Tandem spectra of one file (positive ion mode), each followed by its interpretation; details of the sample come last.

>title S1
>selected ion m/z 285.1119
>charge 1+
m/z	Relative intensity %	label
57.070	5	C4H9+
71.086	3
81.070	5	C6H9+
84.960	5
88.022	12
89.060	8
95.086	4	C7H11+
99.081	33	C6H11O+
100.084	3
107.086	3
113.964	3
119.994	84
121.065	4	C8H9O+
128.143	7
133.065	5	C9H9O+
133.086	3
137.059	3
151.039	100	C8H7O3+
152.043	9
161.059	70	C10H9O2+
162.063	10
169.049	8	C8H9O4+
177.055	5	C10H9O3+
186.222	9
198.221	13
199.225	4
220.905	4
222.992	3
233.899	6
237.908	7
239.106	19	C16H15O2+ loss of CH2O2
240.108	3
241.002	5
267.101	8	C17H15O3+ loss of H2O
270.088	7
285.112	75	C17H17O4+ precursor
ID: Likely formula C17H16O4 ([M+H]+, ion C17H17O4+). Confidence 0.96. It comes off at 24.3 min.
Structure candidates for C17H16O4 [M+H]+, most likely first: Isoliquiritigenin 4,4'-dimethyl ether, COc1ccc(C=CC(=O)c2ccc(OC)cc2O)cc1 (6%); COc1ccc(C2CC(=O)c3ccc(OC)cc3O2)cc1 (4%); not listed (90%)

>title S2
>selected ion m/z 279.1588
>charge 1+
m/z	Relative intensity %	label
55.055	3
57.071	19	C4H9+
67.055	13	C5H7+
69.070	6	C5H9+
71.086	4
79.055	6	C6H7+
81.070	16	C6H9+
83.086	4
84.960	3
91.054	2
93.070	8	C7H9+
95.086	15	C7H11+
105.070	2
107.086	6	C8H11+
109.101	7	C8H13+
119.086	3
121.101	8	C9H13+
123.117	3
133.101	3
135.117	7	C10H15+
136.120	2
147.116	3
149.023	100	C8H5O3+
149.132	4
150.027	10
156.889	4
174.900	13
192.911	24
210.921	10
215.927	8
216.951	3
219.174	25
220.177	4
233.937	3
235.169	3
249.090	7
ID: Likely formula C16H22O4 ([M+H]+, ion C16H23O4+). Class: Benzene and substituted derivatives. Confidence 0.98. It comes off at 24.3 min.
Structure candidates for C16H22O4 [M+H]+, most likely first: Dibutyl phthalate, CCCCOC(=O)c1ccccc1C(=O)OCCCC (18%); Diisobutyl phthalate, CC(C)COC(=O)c1ccccc1C(=O)OCC(C)C (6%); MEHP, CCCCC(CC)COC(=O)c1ccccc1C(=O)O (3%); not listed (73%)

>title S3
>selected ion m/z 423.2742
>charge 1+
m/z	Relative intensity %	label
55.018	15	C3H3O+
55.055	14	C4H7+
57.034	12	C3H5O+
67.055	50	C5H7+
69.034	31	C4H5O+
69.070	19	C5H9+
71.050	17	C4H7O+
73.029	13	C3H5O2+
79.055	32	C6H7+
81.034	26	C5H5O+
81.070	68	C6H9+
83.086	13	C6H11+
91.054	15	C7H7+
93.070	51	C7H9+
95.086	75	C7H11+
97.029	100	C5H5O2+
99.044	87	C5H7O2+
105.070	21	C8H9+
107.086	48	C8H11+
109.029	29	C6H5O2+
109.101	47	C8H13+
117.070	10	C9H9+
119.086	23	C9H11+
121.101	52	C9H13+
123.117	22	C9H15+
127.039	77	C6H7O3+
131.085	24	C10H11+
133.101	19	C10H13+
135.117	45	C10H15+
145.101	22	C11H13+
147.117	19	C11H15+
149.132	18	C11H17+
159.116	23	C12H15+
161.132	16	C12H17+
173.132	13	C13H17+
261.220	13
ID: Composition C24H39O6+; not identified further. Confidence 0.98. It comes off at 24.3 min.

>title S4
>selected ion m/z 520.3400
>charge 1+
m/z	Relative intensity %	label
60.081	3
86.097	11	C5H12N+
89.060	2
104.107	63	C5H14NO+
105.111	3
125.000	2
184.073	100	C5H15NO4P+
185.077	5
ID: [M+H]+ of LPC 18:2, C26H50NO7P (rule-based lipid annotation). The chain is known only by its carbons and double bonds. It comes off at 24.3 min.

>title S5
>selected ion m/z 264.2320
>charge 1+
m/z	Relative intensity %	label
57.071	3
67.055	2
69.070	4
81.070	5	C6H9+
83.086	2
93.070	4
95.086	4	C7H11+
101.950	25
107.085	3
109.101	3
119.060	4
119.960	8
137.971	3
142.976	21
146.071	5
160.987	31
167.993	4
178.998	5
195.091	5
219.152	3
219.174	100	C15H23O+ loss of C2H7N
220.177	18
264.232	4
ID: Composition C17H30NO+; not identified further. Class: Benzene and substituted derivatives. Confidence 0.92. It comes off at 24.3 min.

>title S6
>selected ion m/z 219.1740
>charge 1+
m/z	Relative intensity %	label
121.101	1	C9H13+ loss of C6H10O
135.926	1
161.133	1	C12H17+ loss of C3H6O
176.972	1
203.143	11	C14H19O+ loss of CH4
204.147	2
205.158	1	C14H21O+ loss of CH2
219.174	100	C15H23O+ precursor
ID: Likely formula C15H22O ([M+H]+, ion C15H23O+). Confidence 0.92. It comes off at 24.3 min.

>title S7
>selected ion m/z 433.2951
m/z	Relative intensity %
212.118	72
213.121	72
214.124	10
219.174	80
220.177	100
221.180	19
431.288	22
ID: No confident match or formula. It comes off at 24.4 min.

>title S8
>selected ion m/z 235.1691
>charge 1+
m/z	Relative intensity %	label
56.050	2
57.071	18	C4H9+
67.055	2	C5H7+
69.070	2	C5H9+
81.070	4	C6H9+
84.960	2
93.070	2	C7H9+
95.086	5	C7H11+
104.071	3
105.070	3	C8H9+
107.085	3	C8H11+
107.960	4
109.101	2	C8H13+
109.959	5
121.101	2	C9H13+
125.096	2	C8H13O+
125.964	3
135.117	3	C10H15+
151.950	3
153.948	2
154.966	3
161.132	3
163.148	2	C12H19+ loss of C3H4O2
171.958	2
172.977	7
173.012	3
175.148	2	C13H19+ loss of C2H4O2
179.107	20	C11H15O2+ loss of C4H8
180.110	3
195.089	4
207.174	3	C14H23O+ loss of CO
210.949	2
213.012	5
217.195	2
221.154	3	C14H21O2+ loss of CH2
235.169	100	C15H23O2+ precursor
ID: Composition C15H23O2+; not identified further. Confidence 1.00. It comes off at 24.4 min.
Structure candidates for C15H22O2 [M+H]+, most likely first: 3,5-Ditert-butyl-4-hydroxybenzaldehyde, CC(C)(C)c1cc(C=O)cc(C(C)(C)C)c1O (10%); not listed (90%)

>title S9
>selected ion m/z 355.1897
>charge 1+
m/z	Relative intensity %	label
57.071	9	C4H9+
67.055	8	C5H7+
69.070	8	C5H9+
81.070	20	C6H9+
84.960	14
85.102	5	C6H13+
93.070	10	C7H9+
95.086	23	C7H11+
107.086	13	C8H11+
109.101	11	C8H13+
119.086	5	C9H11+
121.101	9	C9H13+
123.117	8	C9H15+
133.064	5	C9H9O+
135.116	6
149.132	6	C11H17+
157.065	68	C11H9O+
158.068	5
159.081	16	C11H11O+
159.117	6	C12H15+
162.066	5
178.123	6
199.074	7
219.174	19	C15H23O+
234.185	21
235.189	7
249.918	15
253.158	100	C18H21O+
253.184	6
254.162	22
261.222	7
267.928	26
285.009	4
285.940	5
308.897	5
312.323	7
ID: Likely formula C22H26O4 ([M+H]+, ion C22H27O4+). Confidence 0.93. It comes off at 24.4 min.
Structure candidates for C22H26O4 [M+H]+, most likely first: CC(=O)Oc1ccc2c(c1)C=CC1C2CCC2(C)C(OC(C)=O)CCC12 (in silico) (13%); not listed (87%)

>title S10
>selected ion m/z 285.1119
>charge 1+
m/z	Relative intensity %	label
57.034	3
57.070	8	C4H9+
67.055	5	C5H7+
81.070	4
83.086	5	C6H11+
84.960	5
88.022	8
89.060	5
95.086	4	C7H11+
99.081	37	C6H11O+
116.972	4
119.994	93
121.065	5	C8H9O+
121.101	4	C9H13+
128.143	7
137.059	3
151.039	100	C8H7O3+
152.042	9
161.059	88	C10H9O2+
162.063	9
169.049	7	C8H9O4+
177.055	5	C10H9O3+
186.221	8
198.221	66
220.905	4
222.899	5
222.991	5
233.900	6
234.898	4
237.908	5
238.879	4
239.107	17	C16H15O2+ loss of CH2O2
241.001	4
267.102	8	C17H15O3+ loss of H2O
270.088	5
285.112	81	C17H17O4+ precursor
ID: Likely formula C17H16O4 ([M+H]+, ion C17H17O4+). Confidence 1.00. It comes off at 24.4 min.

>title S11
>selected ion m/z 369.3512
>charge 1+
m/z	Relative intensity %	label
55.055	14	C4H7+
57.071	34	C4H9+
67.055	18	C5H7+
69.071	22	C5H9+
71.086	30	C5H11+
81.070	65	C6H9+
83.086	42	C6H11+
85.101	15	C6H13+
93.070	16	C7H9+
95.086	80	C7H11+
97.102	24	C7H13+
105.070	17	C8H9+
107.086	23	C8H11+
109.101	75	C8H13+
111.117	20	C8H15+
119.085	20	C9H11+
121.101	32	C9H13+
123.117	36	C9H15+
133.101	25	C10H13+
135.117	73	C10H15+
137.132	11	C10H17+
145.101	11	C11H13+
147.117	100	C11H15+
148.120	15
149.132	39	C11H17+
161.132	82	C12H17+
162.136	15
163.148	18	C12H19+
175.147	35	C13H19+
189.163	18	C14H21+
203.179	16	C15H23+
215.179	23	C16H23+
243.210	18
257.226	10
259.241	15
369.351	61	C27H45+ precursor
ID: Composition C27H45+; not identified further. Confidence 1.00. It comes off at 24.4 min.

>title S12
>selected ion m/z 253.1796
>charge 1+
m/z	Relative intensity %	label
57.071	24	C4H9+
81.034	2
94.066	3
95.049	3
97.029	6	C5H5O2+
98.984	16
99.044	3
118.065	8
119.061	4
123.044	6	C7H7O2+
136.075	3
141.054	66	C7H9O3+
142.058	5
151.112	2
179.106	20	C11H15O2+ loss of C4H10O
180.110	3
195.091	4
197.117	100	C11H17O3+ loss of C4H8
198.120	13
212.118	17
253.182	3	C15H25O3+ precursor
ID: Likely formula C15H24O3 ([M+H]+, ion C15H25O3+). Confidence 0.92. It comes off at 24.5 min.
Structure candidates for C15H24O3 [M+H]+, most likely first: 5,7-ditert-butyl-8-oxabicyclo[3.2.1]octane-3,6-dione, CC(C)(C)C1C(=O)C2(C(C)(C)C)CC(=O)CC1O2 (7%); CC(C)(C)CC(=O)C=CC=CC(=O)OC(C)(C)C (in silico) (4%); not listed (89%)

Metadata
Sample origin: Nelumbo nucifera
Acquired on: Q Exactive
Study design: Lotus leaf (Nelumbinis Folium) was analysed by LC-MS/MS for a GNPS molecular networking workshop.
Material: leaf
Method: Q Exactive
Dataset: Workshop molecular network
